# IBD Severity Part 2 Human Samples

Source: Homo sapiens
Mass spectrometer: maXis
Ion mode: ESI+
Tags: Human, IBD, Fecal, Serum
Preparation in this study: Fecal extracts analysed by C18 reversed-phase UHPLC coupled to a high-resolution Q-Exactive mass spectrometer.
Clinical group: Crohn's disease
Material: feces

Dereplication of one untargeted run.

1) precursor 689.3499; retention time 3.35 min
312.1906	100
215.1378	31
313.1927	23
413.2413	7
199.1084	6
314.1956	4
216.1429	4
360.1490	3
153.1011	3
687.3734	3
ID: C33H49N6O10+; most likely C33H48N6O10 as [M+H]+. No structure assigned. Confidence 0.95.
Chance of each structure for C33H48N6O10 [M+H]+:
CC(C)C(NC(=O)C1CCCN1C(=O)C1CCCN1C(=O)C(NC(=O)C(Cc1ccccc1)NC(=O)C(N)CCC(=O)O)C(C)O)C(=O)O (in silico) 0.21
something else 0.79
Assigned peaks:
215.1378 C10H19N2O3+

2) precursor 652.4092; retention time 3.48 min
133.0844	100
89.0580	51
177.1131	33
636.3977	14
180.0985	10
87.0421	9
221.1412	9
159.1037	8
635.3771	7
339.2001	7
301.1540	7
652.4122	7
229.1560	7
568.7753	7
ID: The ion is C28H62NO15+. Confidence 1.00.
Assigned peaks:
652.4122 C28H62NO15+ (precursor)
635.3771 C28H59O15+
301.1540 C22H21O+
229.1560 C16H21O+
177.1131 C11H15NO+•
133.0844 C6H13O3+
89.0580 C4H9O2+
87.0421 C4H7O2+

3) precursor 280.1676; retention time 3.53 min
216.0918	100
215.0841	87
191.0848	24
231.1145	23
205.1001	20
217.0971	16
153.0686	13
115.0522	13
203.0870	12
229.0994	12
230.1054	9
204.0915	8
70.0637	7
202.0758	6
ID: The ion is C19H22NO+. Confidence 1.00.
Assigned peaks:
231.1145 C18H15+
216.0918 C17H12+•
205.1001 C16H13+
191.0848 C15H11+
153.0686 C12H9+
115.0522 C9H7+
70.0637 C4H8N+

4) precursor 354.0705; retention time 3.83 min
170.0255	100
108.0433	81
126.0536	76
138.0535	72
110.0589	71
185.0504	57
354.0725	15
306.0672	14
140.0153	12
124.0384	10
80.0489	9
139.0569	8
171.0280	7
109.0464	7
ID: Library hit: 4'-O-Demethyl pantoprazole sulfide; C15H13F2N3O3S; [M+H]+; c1cc(OC(F)F)cc2[nH]c(SCc3[nH]ccc(=O)c3OC)nc12.

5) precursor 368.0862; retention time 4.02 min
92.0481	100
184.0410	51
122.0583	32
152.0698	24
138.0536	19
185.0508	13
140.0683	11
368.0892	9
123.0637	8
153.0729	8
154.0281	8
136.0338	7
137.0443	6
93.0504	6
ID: Putatively Pantoprazole sulfide (C16H15F2N3O3S, [M+H]+): COc1ccnc(CSc2nc3cc(OC(F)F)ccc3[nH]2)c1OC.
Assigned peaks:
185.0508 C8H7F2N2O+ (*c1nc2cc(OC(F)F)ccc2[nH]1)
122.0583 C7H8NO+
92.0481 C6H6N+

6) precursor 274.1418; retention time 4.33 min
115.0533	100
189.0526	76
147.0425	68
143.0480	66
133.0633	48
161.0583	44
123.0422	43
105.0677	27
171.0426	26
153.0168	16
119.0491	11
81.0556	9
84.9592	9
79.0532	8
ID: The ion is C16H20NO3+. Confidence 1.00.
Assigned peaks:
189.0526 C11H9O3+
171.0426 C11H7O2+
161.0583 C10H9O2+
147.0425 C9H7O2+
143.0480 C10H7O+
133.0633 C9H9O+
123.0422 C7H7O2+
119.0491 C8H7O+
115.0533 C9H7+
105.0677 C8H9+
79.0532 C6H7+

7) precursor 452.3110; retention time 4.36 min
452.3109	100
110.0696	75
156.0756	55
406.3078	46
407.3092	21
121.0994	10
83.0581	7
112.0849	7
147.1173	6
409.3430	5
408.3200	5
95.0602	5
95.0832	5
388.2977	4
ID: C24H42N3O5+; most likely C24H41N3O5 as [M+H]+. No structure assigned. Likely class: Carboxylic acids and derivatives. Confidence 0.93.
Chance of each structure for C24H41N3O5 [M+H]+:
O=C(O)CCCCCCCCCCCCCCCCC(=O)NC(Cc1cnc[nH]1)C(=O)O (in silico) 0.12
O=C(CCCCCCCC1OC1CCCCCCCCO)NC(Cc1cnc[nH]1)C(=O)O (in silico) 0.04
something else 0.84
Assigned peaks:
452.3109 C24H42N3O5+ (precursor)
408.3200 C23H42N3O3+
156.0756 C6H10N3O2+
121.0994 C9H13+
112.0849 C5H10N3+
110.0696 C5H8N3+
95.0602 C5H7N2+

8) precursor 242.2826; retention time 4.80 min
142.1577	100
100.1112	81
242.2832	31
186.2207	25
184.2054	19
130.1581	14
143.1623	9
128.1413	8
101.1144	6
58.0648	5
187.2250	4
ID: [M]+ of C16H36N: Tetrabutylammonium, CCCC[N+](CCCC)(CCCC)CCCC. Likely class: Organonitrogen compounds. Confidence 0.96.
Chance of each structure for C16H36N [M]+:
Tetrabutylammonium, CCCC[N+](CCCC)(CCCC)CCCC 0.96
something else 0.04
Assigned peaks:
242.2832 C16H36N+ (precursor)
186.2207 C12H28N+
184.2054 C12H26N+
142.1577 C9H20N+
130.1581 C8H20N+
128.1413 C8H18N+
100.1112 C6H14N+
58.0648 C3H8N+

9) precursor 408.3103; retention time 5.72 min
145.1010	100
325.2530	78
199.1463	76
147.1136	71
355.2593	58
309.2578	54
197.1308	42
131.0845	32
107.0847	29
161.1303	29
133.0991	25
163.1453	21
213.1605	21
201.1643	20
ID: C24H42NO4+; most likely C24H38O4 as [M+NH4]+. No structure assigned. Confidence 0.90.
Chance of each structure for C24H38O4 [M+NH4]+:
3a,7k-chenodeoxy-cholic-acid, CC(CCC(=O)O)C1CCC2C3C(=O)CC4CC(O)CCC4(C)C3CCC12C 0.11
12-Ketolithocholic acid, CC(CCC(=O)O)C1CCC2C3CCC4CC(O)CCC4(C)C3CC(=O)C12C 0.08
Apocholic acid, CC(CCC(=O)O)C1CCC2=C3CCC4CC(O)CCC4(C)C3CC(O)C21C 0.06
something else 0.75
Assigned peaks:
355.2593 C24H35O2+
213.1605 C16H21+
199.1463 C15H19+
197.1308 C15H17+
163.1453 C12H19+
161.1303 C12H17+
145.1010 C11H13+
133.0991 C10H13+
131.0845 C10H11+
107.0847 C8H11+

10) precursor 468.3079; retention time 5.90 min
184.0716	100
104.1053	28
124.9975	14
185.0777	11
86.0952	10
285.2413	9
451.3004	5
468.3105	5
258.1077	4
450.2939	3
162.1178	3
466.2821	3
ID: LPC 14:0, C22H46NO7P, [M+H]+; lysophosphatidylcholine by its class-specific fragments.
Assigned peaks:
285.2413 C17H33O3+
258.1077 C8H21NO6P+
184.0716 C5H15NO4P+
124.9975 C2H6O4P+
104.1053 C5H14NO+
86.0952 C5H12N+

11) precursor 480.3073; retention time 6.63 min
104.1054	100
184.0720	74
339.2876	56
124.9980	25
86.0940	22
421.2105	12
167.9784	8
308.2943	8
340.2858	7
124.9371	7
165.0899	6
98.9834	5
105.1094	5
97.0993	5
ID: The ion is C23H47NO7P+. Confidence 1.00.
Assigned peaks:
339.2876 C21H39O3+
184.0720 C5H15NO4P+
165.0899 C10H13O2+
124.9980 C2H6O4P+
104.1054 C5H14NO+
98.9834 H4O4P+
97.0993 C7H13+

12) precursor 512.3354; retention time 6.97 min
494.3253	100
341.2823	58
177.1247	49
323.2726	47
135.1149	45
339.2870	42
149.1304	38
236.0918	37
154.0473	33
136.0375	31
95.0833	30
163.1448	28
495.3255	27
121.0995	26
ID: C31H46NO5+; most likely C31H45NO5 as [M+H]+. No structure assigned. Confidence 0.95.
Chance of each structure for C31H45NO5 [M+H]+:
CC(CCC(=O)Nc1ccc(O)c(C(=O)O)c1)C1CCC2C3CCC4CC(O)CCC4(C)C3CCC12C (in silico) 0.20
CC(CCC(=O)Nc1ccc(O)c(C(=O)O)c1)C1CCC2C3C(O)CC4CCCCC4(C)C3CCC12C 0.05
something else 0.75
Assigned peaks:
495.3255 C31H45NO4+•
494.3253 C31H44NO4+
341.2823 C24H37O+
339.2870 C21H39O3+
323.2726 C24H35+
177.1247 C12H17O+
154.0473 C7H8NO3+
149.1304 C11H17+
136.0375 C7H6NO2+
135.1149 C10H15+
121.0995 C9H13+
